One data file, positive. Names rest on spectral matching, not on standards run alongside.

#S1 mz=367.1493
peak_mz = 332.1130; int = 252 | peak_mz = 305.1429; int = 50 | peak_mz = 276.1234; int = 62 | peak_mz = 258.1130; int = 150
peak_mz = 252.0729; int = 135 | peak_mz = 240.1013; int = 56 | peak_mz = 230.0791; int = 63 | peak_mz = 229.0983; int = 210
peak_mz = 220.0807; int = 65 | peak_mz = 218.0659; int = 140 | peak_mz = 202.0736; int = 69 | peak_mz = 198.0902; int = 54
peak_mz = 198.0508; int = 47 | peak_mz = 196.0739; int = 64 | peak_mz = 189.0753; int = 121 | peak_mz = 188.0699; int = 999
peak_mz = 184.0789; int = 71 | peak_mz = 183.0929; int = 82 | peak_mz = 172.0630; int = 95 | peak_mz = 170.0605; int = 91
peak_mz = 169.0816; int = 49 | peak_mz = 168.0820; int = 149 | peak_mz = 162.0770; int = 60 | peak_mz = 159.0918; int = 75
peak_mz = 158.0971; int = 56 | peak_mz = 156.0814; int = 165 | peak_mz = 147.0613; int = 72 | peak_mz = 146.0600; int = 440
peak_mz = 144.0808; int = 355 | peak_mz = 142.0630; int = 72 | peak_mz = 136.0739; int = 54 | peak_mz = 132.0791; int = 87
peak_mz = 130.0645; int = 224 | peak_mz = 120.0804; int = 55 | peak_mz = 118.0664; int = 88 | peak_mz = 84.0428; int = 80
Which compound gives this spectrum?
C17H22N2O7, [M+H]+: 1-beta-D-Glucopyranosyl-L-tryptophan or an isomer (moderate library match). NC(Cc1cn(C2OC(CO)C(O)C(O)C2O)c2ccccc12)C(=O)O. (Nucleosides, nucleotides, and analogues / Nucleoside and nucleotide analogues). tR 48 s.
Fragment ions: 130.0645: C9H8N+; 144.0808: C10H10N+; 146.0600: C9H8NO+; 156.0814: C11H10N+; 158.0971: C11H12N+; 159.0918: C10H11N2+; 170.0605: C11H8NO+ (loss of C6H15NO6); 188.0699: C11H10NO2+ (loss of C6H13NO5); 218.0659: C8H12NO6+ (loss of C9H11NO); 220.0807: C8H14NO6+ (loss of C9H9NO); 229.0983: C13H13N2O2+ (loss of C4H10O5); 240.1013: C15H14NO2+ (loss of C2H9NO5); 258.1130: C15H16NO3+ (loss of C2H7NO4); 276.1234: C15H18NO4+ (loss of C2H5NO3); 332.1130: C17H18NO6+ (loss of H2O + NH3)

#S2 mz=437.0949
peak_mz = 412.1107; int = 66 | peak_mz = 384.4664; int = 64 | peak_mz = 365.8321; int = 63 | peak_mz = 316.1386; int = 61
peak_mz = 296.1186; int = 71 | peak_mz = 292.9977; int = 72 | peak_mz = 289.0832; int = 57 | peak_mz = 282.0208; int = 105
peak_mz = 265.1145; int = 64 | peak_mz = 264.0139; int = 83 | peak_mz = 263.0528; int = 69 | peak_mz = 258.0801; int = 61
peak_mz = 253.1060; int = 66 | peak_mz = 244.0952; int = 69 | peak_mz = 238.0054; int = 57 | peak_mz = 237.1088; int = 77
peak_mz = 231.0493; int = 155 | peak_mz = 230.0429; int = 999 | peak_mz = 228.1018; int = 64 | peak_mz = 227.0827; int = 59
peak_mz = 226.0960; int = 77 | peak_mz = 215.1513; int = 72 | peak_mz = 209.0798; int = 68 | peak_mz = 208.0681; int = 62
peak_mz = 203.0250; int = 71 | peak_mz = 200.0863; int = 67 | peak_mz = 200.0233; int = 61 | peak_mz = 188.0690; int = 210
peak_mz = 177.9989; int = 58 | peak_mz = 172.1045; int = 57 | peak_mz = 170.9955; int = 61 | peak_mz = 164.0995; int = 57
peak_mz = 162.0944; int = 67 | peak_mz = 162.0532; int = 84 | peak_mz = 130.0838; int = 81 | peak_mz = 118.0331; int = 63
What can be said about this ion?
Ion C20H18N2NaO8+, likely [2M+Na]+ of C10H9NO4; structure open. Class: Indoles and derivatives. This ion alone may not settle the call. Confidence 0.91. tR 87 s.
Fragment ions: 162.0532: C7H9NNaO2+; 177.9989: C4H4NO7+; 188.0690: C9H11NNaO2+; 228.1018: C14H14NO2+; 230.0429: C10H9NNaO4+; 231.0493: C9H11O7+; 263.0528: C11H12NaO6+ (loss of C9H6N2O2); 264.0139: C11H6NO7+ (loss of C9H12NNaO); 282.0208: C9H9NNaO8+ (loss of C11H9N)

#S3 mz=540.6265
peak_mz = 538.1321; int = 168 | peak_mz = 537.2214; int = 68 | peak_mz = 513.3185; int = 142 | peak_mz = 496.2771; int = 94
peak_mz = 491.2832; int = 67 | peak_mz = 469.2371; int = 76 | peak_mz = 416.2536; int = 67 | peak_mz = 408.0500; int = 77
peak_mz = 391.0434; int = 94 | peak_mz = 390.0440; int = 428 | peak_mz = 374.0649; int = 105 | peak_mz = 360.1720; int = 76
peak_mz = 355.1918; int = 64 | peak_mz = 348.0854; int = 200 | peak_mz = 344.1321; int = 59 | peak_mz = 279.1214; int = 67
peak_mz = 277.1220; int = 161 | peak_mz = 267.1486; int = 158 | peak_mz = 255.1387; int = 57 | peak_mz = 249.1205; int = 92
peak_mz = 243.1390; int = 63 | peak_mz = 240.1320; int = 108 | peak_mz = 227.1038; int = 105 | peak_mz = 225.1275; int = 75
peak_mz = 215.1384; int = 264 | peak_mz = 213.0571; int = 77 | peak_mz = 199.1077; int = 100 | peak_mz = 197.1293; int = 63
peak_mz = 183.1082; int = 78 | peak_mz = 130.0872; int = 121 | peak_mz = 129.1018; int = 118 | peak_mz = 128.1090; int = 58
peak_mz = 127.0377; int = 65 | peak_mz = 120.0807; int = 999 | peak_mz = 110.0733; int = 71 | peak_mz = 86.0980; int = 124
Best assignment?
Unassigned. tR 204 s.

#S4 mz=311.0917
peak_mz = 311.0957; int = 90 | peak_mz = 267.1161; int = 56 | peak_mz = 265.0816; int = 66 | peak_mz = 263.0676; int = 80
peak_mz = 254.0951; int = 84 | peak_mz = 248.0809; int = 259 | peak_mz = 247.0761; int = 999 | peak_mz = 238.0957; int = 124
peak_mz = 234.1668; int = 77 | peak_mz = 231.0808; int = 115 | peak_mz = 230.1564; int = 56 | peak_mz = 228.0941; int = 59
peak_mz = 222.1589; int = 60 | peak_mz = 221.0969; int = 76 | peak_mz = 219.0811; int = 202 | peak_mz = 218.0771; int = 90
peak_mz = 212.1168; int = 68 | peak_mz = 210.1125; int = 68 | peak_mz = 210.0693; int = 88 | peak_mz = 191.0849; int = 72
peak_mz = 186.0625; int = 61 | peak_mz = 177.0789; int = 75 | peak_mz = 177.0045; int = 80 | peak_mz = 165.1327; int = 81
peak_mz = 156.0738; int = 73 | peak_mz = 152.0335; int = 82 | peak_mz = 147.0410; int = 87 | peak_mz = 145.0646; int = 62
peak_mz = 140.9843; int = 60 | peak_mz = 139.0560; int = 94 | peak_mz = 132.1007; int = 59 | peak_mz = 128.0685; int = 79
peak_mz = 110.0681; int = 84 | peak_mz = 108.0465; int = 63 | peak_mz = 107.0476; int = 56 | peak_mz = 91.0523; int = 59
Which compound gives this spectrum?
The ion is C18H15O5+. Confidence 0.94. tR 207 s.
Fragment ions: 145.0646: C10H9O+ (loss of C8H6O4); 191.0849: C15H11+ (loss of C3H4O5); 219.0811: C16H11O+ (loss of C2H4O4); 221.0969: C16H13O+ (loss of C2H2O4); 231.0808: C17H11O+ (loss of CH4O4); 247.0761: C17H11O2+ (loss of CH2O2 + H2O)

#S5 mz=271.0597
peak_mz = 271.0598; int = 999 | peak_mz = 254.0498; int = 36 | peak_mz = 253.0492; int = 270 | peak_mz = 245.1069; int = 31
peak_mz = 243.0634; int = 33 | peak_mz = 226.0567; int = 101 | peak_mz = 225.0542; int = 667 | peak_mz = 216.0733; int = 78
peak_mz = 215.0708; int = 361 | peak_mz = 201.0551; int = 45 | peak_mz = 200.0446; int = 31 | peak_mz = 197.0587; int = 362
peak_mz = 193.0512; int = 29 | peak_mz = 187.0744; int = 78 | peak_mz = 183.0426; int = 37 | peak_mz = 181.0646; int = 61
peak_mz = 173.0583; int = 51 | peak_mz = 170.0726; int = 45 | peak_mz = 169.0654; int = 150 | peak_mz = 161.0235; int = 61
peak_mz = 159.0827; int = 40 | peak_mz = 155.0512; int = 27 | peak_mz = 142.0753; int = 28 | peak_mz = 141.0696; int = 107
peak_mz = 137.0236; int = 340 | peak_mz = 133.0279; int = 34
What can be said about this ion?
The ion is C15H11O5+. Confidence 1.00. tR 212 s.
Fragment ions: 133.0279: C8H5O2+ (loss of C7H6O3); 137.0236: C7H5O3+ (loss of C8H6O2); 141.0696: C11H9+ (loss of C4H2O5); 161.0235: C9H5O3+ (loss of C6H6O2); 169.0654: C12H9O+ (loss of C3H2O4); 181.0646: C13H9O+ (loss of C2H2O4); 201.0551: C12H9O3+ (loss of C3H2O2); 215.0708: C13H11O3+ (loss of C2O2); 225.0542: C14H9O3+ (loss of CH2O2); 253.0492: C15H9O4+ (loss of H2O); 271.0598: C15H11O5+ (precursor)

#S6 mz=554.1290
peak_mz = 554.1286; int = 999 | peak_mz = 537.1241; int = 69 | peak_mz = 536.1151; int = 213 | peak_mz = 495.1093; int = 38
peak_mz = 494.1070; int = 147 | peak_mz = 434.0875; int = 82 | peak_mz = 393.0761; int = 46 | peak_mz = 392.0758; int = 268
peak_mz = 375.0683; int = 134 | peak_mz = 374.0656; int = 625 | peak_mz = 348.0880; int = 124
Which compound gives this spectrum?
Best formula C20H19F3N9O5P as [M+H]+; not identified further. tR 219 s.
Fragment ions: 494.1070: C18H16F3N9O3P+ (loss of C2H4O2); 536.1151: C20H18F3N9O4P+ (loss of H2O); 537.1241: C20H19F3N9O4P+•; 554.1286: C20H20F3N9O5P+ (precursor)

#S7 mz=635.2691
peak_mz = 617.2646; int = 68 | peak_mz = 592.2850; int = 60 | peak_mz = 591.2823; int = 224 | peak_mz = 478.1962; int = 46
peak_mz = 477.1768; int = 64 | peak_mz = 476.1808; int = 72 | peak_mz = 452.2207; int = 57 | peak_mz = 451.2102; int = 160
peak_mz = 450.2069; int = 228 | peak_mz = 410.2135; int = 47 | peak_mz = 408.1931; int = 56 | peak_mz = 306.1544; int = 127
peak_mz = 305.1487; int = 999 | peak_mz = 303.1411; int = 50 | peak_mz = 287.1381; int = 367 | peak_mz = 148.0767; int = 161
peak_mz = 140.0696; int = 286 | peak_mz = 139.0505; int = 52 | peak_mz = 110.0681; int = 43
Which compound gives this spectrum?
Ion C33H39N4O9+, likely [M+H]+ of C33H38N4O9; structure open. Class: Tetrapyrroles and derivatives. Confidence 0.91. tR 223 s.
Fragment ions: 139.0505: C6H7N2O2+; 140.0696: C5H8N4O+•; 148.0767: C9H10NO+; 287.1381: C16H19N2O3+; 303.1411: C9H23N2O9+; 305.1487: C16H21N2O4+; 450.2069: C30H28NO3+ (loss of C3H11N3O6); 476.1808: C26H26N3O6+ (loss of C7H13NO3); 477.1768: C25H25N4O6+ (loss of C8H14O3); 478.1962: C26H28N3O6+ (loss of C7H11NO3); 591.2823: C32H39N4O7+ (loss of CO2)

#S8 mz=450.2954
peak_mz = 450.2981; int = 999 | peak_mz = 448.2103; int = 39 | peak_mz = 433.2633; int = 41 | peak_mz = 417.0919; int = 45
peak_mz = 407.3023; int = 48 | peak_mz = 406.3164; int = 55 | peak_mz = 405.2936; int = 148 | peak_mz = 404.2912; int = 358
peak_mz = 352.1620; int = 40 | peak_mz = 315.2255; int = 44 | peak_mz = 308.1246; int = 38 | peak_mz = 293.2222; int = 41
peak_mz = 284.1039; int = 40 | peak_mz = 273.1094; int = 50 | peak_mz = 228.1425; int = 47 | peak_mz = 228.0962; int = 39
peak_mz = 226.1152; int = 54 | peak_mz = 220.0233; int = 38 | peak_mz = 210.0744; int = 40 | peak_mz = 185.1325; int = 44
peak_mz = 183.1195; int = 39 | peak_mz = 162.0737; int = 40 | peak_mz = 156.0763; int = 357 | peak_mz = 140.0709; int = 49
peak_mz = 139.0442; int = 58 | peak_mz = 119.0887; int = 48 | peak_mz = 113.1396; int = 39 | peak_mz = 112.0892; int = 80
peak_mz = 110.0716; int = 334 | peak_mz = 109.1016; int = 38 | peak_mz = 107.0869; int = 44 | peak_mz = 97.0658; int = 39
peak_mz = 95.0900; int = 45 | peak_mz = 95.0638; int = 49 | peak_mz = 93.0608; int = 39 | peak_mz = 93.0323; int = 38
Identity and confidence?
The ion is C24H40N3O5+. Class: Carboxylic acids and derivatives. Confidence 0.97. tR 253 s.
Fragment ions: 93.0323: C4H3N3+•; 97.0658: C6H9O+; 109.1016: C8H13+; 110.0716: C5H8N3+; 140.0709: C7H10NO2+; 156.0763: C6H10N3O2+; 185.1325: C14H17+; 220.0233: C10H6NO5+; 293.2222: C17H29N2O2+ (loss of C7H11NO3); 308.1246: C14H18N3O5+ (loss of C10H22); 404.2912: C23H38N3O3+ (loss of CH2O2); 450.2981: C24H40N3O5+ (precursor)

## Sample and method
Source: Mus musculus
Mass spectrometer: impact
Material: caecum tissue
Health: healthy
Extract: methanol-water (1:1)
Method: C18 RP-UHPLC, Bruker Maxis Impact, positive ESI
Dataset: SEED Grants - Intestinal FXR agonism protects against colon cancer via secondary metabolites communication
Keywords: SEED Grants, Mouse, GNPS, Metabolomics
MassIVE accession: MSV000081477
